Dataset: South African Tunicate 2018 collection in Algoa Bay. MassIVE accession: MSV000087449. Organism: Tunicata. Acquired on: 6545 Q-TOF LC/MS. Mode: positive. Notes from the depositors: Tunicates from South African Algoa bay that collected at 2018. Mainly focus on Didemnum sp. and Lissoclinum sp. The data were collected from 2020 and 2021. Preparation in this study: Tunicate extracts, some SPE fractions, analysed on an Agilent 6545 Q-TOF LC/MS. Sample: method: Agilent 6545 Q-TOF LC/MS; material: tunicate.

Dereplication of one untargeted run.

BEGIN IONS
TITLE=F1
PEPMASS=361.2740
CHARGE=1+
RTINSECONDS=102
55.0184 41 C3H3O+
55.0544 50 C4H7+
57.0337 37
67.0542 98 C5H7+
69.0702 45 C5H9+
73.0284 14
77.0378 37 C6H5+
78.0425 12
79.0539 70 C6H7+
81.0701 75 C6H9+
91.0541 100 C7H7+
93.0695 44 C7H9+
95.0851 44 C7H11+
105.0690 45 C8H9+
107.0854 21 C8H11+
119.0843 43
131.0859 18 C10H11+
133.0997 19
END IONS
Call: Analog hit: Oxandrolone | CC12COC(=O)CC1CCC1C2CCC2(C)C1CCC2(C)O | [M+H]+ | delta +54.0470 | +C4H6. Ion C23H37O3+, neutral C23H36O3. The link is tentative.

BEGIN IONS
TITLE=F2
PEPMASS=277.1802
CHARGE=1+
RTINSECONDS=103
57.0709 11
59.0486 12 C3H7O+
69.0704 9 C5H9+
81.0704 23 C6H9+ (loss of C11H16O3)
109.0653 11 C7H9O+ (loss of C10H16O2)
121.1001 7 C9H13+ (loss of C8H12O3)
123.0810 6 C8H11O+ (loss of C9H14O2)
125.0595 12 C7H9O2+ (loss of C10H16O)
133.1004 9 C10H13+ (loss of C7H12O3)
137.0599 100 C8H9O2+ (loss of C9H16O)
138.0621 17
145.1023 7
149.0952 12 C10H13O+ (loss of C7H12O2)
159.1153 12
164.1516 6
175.1114 9 C12H15O+ (loss of C5H10O2)
183.1175 10 C14H15+ (loss of C3H10O3)
233.1892 6 C16H25O+ (loss of CO2)
END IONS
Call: Ion formula C17H25O3+; adduct and structure open.

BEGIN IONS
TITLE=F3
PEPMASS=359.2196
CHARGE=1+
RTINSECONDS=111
55.0184 29 C3H3O+
55.0542 40 C4H7+
65.0387 45 C5H5+
67.0539 100 C5H7+
68.9806 16
77.0379 51 C6H5+
79.0542 59 C6H7+
81.0697 19 C6H9+
91.0539 97 C7H7+
93.0683 21
94.0740 17
105.0690 61 C8H9+
117.0688 34 C9H9+
121.0631 16 C6H10NaO+
122.9505 17
131.0854 28 C10H11+
133.0624 16 C7H10NaO+
157.0979 16
END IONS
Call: C20H32NaO4+; most likely C20H32O4 as [M+Na]+. No structure assigned.

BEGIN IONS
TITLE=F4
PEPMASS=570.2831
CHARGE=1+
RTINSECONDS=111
55.0180 14 C3H3O+
55.0546 18 C4H7+
57.0342 12 C3H5O+
60.0443 37 C2H6NO+
67.0545 65 C5H7+
70.0281 24 C3H4NO+
77.0378 18 C6H5+
79.0539 76 C6H7+
81.0686 26
88.0389 79 C3H6NO2+
91.0542 58 C7H7+
93.0693 33 C7H9+
98.9840 100 H4O4P+
105.0695 35 C8H9+
117.0686 24
144.0907 12
145.0994 13
157.1012 12 C12H13+
END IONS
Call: Ion formula C28H45NO9P+; adduct and structure open.

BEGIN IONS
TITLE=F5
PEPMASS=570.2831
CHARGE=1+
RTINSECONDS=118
57.0696 29 C4H9+
67.0543 41 C5H7+
73.0278 14 C3H5O2+
79.0538 66 C6H7+
81.0334 24 C5H5O+
81.0704 21 C6H9+
88.0392 57 C3H6NO2+
91.0536 64 C7H7+
92.0581 14
93.0694 43 C7H9+
95.0850 35 C7H11+
98.9841 100 H4O4P+
105.0696 59 C8H9+
119.0847 22 C9H11+
121.0996 21
129.0693 22 C10H9+
130.0770 14
131.0850 25 C10H11+
END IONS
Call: Ion formula C28H45NO9P+; adduct and structure open.
